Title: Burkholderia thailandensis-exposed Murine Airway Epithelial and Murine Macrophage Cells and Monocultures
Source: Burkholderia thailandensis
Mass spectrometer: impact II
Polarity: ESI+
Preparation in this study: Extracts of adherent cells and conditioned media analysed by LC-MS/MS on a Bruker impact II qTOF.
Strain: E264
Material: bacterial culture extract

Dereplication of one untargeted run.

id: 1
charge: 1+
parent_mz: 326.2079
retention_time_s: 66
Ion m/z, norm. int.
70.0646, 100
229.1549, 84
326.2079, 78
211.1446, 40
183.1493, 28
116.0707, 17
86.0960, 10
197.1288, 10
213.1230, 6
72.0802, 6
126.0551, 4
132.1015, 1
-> Ion C16H28N3O4+, likely [M+H]+ of C16H27N3O4; structure open. Estimated probability 0.95.
Candidates for C16H27N3O4 [M+H]+, with the chance of each: Pro-Ile-Pro, CCC(C)C(NC(=O)C1CCCN1)C(=O)N1CCCC1C(=O)O: 0.13 | Ile-Pro-Pro, CCC(C)C(N)C(=O)N1CCCC1C(=O)N1CCCC1C(=O)O: 0.08 | Pro-Leu-Pro, CC(C)CC(NC(=O)C1CCCN1)C(=O)N1CCCC1C(=O)O: 0.07 | none of these: 0.72

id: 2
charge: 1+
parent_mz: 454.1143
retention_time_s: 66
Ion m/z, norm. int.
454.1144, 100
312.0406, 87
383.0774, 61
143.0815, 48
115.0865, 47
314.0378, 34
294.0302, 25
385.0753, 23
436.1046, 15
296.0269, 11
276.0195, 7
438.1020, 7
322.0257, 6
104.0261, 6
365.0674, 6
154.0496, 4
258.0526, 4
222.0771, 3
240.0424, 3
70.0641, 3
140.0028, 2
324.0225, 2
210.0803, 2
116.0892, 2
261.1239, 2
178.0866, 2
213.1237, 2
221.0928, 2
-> Ion C17H26Cl2N3O7+, likely [M+H]+ of C17H25Cl2N3O7; structure open. Estimated probability 0.98.
Candidates for C17H25Cl2N3O7 [M+H]+, with the chance of each: CC(N)C(=O)NC(C)C(=O)NC1C2C(=C(O)OC1(C)C(Cl)Cl)C(=O)CC(O)C2O (in silico): 0.09 | CC(N)C(=O)CC(NC1C2C(C(=O)CC(O)C2O)C(=O)OC1(C)C(Cl)Cl)C(N)=O: 0.08 | none of these: 0.83

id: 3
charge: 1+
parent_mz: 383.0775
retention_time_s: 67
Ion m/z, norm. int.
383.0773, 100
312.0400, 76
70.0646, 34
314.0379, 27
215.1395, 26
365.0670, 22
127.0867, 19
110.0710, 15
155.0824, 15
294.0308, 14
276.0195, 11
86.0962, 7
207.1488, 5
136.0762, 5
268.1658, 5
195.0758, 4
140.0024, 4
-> Ion C14H21Cl2N2O6+, likely [M+H]+ of C14H20Cl2N2O6; structure open. Class: Benzopyrans. Estimated probability 0.93.
Candidates for C14H20Cl2N2O6 [M+H]+, with the chance of each: Bactobolin, CC(N)C(=O)NC1C2C(=C(O)CC(O)C2O)C(=O)OC1(C)C(Cl)Cl: 0.32 | none of these: 0.68

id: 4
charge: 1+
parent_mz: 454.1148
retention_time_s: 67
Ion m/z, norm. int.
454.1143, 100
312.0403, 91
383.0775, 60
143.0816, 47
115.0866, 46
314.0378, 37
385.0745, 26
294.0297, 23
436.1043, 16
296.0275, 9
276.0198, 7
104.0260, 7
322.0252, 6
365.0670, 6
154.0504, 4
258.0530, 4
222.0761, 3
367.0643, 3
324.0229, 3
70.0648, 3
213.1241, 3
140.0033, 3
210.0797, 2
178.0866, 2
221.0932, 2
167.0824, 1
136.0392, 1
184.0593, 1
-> Ion C17H26Cl2N3O7+, likely [M+H]+ of C17H25Cl2N3O7; structure open. Estimated probability 0.97.
Candidates for C17H25Cl2N3O7 [M+H]+, with the chance of each: CC(N)C(=O)NC(C)C(=O)NC1C2C(=C(O)OC1(C)C(Cl)Cl)C(=O)CC(O)C2O (in silico): 0.09 | CC(N)C(=O)CC(NC1C2C(C(=O)CC(O)C2O)C(=O)OC1(C)C(Cl)Cl)C(N)=O: 0.08 | none of these: 0.83

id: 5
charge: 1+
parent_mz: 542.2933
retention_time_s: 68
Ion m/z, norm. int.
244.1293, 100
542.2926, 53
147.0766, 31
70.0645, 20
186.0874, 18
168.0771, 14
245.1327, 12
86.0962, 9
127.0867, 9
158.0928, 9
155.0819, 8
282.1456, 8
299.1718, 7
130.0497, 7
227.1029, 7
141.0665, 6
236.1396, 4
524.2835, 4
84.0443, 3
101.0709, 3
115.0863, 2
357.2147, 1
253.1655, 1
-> Ion C23H40N7O8+, likely [M+H]+ of C23H39N7O8; structure open. Class: Polypeptides. Estimated probability 0.99.
Candidates for C23H39N7O8 [M+H]+, with the chance of each: CC(C)CC(NC(=O)CNC(=O)C(N)CCC(N)=O)C(=O)N1CCCC1C(=O)NC(CCC(N)=O)C(=O)O (in silico): 0.10 | CCC(C)C(NC(=O)CNC(=O)C(N)CCC(N)=O)C(=O)N1CCCC1C(=O)NC(CCC(N)=O)C(=O)O (in silico): 0.03 | none of these: 0.87

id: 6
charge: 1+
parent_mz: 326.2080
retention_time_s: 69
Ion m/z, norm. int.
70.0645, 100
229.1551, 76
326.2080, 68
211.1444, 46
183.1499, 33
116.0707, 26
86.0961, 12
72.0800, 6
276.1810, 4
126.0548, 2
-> Ion C16H28N3O4+, likely [M+H]+ of C16H27N3O4; structure open. Estimated probability 0.96.
Candidates for C16H27N3O4 [M+H]+, with the chance of each: Pro-Ile-Pro, CCC(C)C(NC(=O)C1CCCN1)C(=O)N1CCCC1C(=O)O: 0.13 | Ile-Pro-Pro, CCC(C)C(N)C(=O)N1CCCC1C(=O)N1CCCC1C(=O)O: 0.08 | Pro-Leu-Pro, CC(C)CC(NC(=O)C1CCCN1)C(=O)N1CCCC1C(=O)O: 0.07 | none of these: 0.72

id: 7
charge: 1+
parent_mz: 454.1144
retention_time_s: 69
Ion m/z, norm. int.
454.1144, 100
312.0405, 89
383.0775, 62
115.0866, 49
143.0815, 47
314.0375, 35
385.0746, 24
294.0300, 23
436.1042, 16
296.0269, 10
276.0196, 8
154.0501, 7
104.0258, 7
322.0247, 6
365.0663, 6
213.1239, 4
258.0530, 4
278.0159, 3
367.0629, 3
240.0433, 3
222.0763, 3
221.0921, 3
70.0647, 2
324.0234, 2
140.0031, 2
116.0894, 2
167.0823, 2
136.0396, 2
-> Ion C17H26Cl2N3O7+, likely [M+H]+ of C17H25Cl2N3O7; structure open. Estimated probability 0.97.
Candidates for C17H25Cl2N3O7 [M+H]+, with the chance of each: CC(N)C(=O)NC(C)C(=O)NC1C2C(=C(O)OC1(C)C(Cl)Cl)C(=O)CC(O)C2O (in silico): 0.09 | CC(N)C(=O)CC(NC1C2C(C(=O)CC(O)C2O)C(=O)OC1(C)C(Cl)Cl)C(N)=O: 0.08 | none of these: 0.83

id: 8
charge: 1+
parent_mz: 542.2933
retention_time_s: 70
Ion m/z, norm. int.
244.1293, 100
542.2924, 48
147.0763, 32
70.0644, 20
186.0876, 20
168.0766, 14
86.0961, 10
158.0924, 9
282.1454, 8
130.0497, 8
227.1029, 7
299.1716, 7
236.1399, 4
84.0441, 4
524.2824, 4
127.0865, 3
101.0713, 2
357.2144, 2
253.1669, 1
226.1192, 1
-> Ion C23H40N7O8+, likely [M+H]+ of C23H39N7O8; structure open. Class: Polypeptides. Estimated probability 0.99.
Candidates for C23H39N7O8 [M+H]+, with the chance of each: CC(C)CC(NC(=O)CNC(=O)C(N)CCC(N)=O)C(=O)N1CCCC1C(=O)NC(CCC(N)=O)C(=O)O (in silico): 0.10 | CCC(C)C(NC(=O)CNC(=O)C(N)CCC(N)=O)C(=O)N1CCCC1C(=O)NC(CCC(N)=O)C(=O)O (in silico): 0.03 | none of these: 0.87

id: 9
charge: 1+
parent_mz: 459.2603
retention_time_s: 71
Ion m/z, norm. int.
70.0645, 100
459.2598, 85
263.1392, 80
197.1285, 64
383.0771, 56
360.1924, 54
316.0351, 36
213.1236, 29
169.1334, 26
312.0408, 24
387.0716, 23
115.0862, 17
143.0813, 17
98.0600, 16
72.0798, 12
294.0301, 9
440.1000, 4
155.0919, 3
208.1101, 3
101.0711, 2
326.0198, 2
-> Ion C24H35N4O5+, likely [M+H]+ of C24H34N4O5; structure open. Class: Polypeptides. Estimated probability 0.97.
Candidates for C24H34N4O5 [M+H]+, with the chance of each: CC(C)C(N)C(=O)N1CCCC1C(=O)N1CCCC1C(=O)NC(Cc1ccccc1)C(=O)O (in silico): 0.19 | none of these: 0.81

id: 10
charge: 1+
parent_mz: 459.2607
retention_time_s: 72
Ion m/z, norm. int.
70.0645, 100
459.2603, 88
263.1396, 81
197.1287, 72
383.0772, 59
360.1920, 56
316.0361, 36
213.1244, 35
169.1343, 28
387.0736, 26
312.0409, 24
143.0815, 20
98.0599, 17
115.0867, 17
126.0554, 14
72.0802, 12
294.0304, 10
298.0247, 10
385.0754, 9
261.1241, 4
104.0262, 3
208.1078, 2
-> Ion C24H35N4O5+, likely [M+H]+ of C24H34N4O5; structure open. Class: Polypeptides. Estimated probability 0.98.
Candidates for C24H34N4O5 [M+H]+, with the chance of each: CC(C)C(N)C(=O)N1CCCC1C(=O)N1CCCC1C(=O)NC(Cc1ccccc1)C(=O)O (in silico): 0.19 | none of these: 0.81

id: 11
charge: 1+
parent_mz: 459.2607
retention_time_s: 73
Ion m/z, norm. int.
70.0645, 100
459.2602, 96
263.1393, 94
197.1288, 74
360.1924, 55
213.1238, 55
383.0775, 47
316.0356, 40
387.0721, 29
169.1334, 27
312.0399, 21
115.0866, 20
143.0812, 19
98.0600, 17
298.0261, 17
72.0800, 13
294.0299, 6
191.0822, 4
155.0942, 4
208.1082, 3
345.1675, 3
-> Ion C24H35N4O5+, likely [M+H]+ of C24H34N4O5; structure open. Class: Polypeptides. Estimated probability 0.98.
Candidates for C24H34N4O5 [M+H]+, with the chance of each: CC(C)C(N)C(=O)N1CCCC1C(=O)N1CCCC1C(=O)NC(Cc1ccccc1)C(=O)O (in silico): 0.19 | none of these: 0.81

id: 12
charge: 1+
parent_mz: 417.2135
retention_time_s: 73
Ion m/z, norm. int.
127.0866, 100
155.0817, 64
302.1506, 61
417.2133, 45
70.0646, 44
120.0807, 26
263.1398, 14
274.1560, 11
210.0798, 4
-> Ion C21H29N4O5+, likely [M+H]+ of C21H28N4O5; structure open. Class: Polypeptides. Estimated probability 0.99.
Candidates for C21H28N4O5 [M+H]+, with the chance of each: NCC(=O)N1CCCC1C(=O)NC(Cc1ccccc1)C(=O)N1CCCC1C(=O)O (in silico): 0.21 | none of these: 0.79
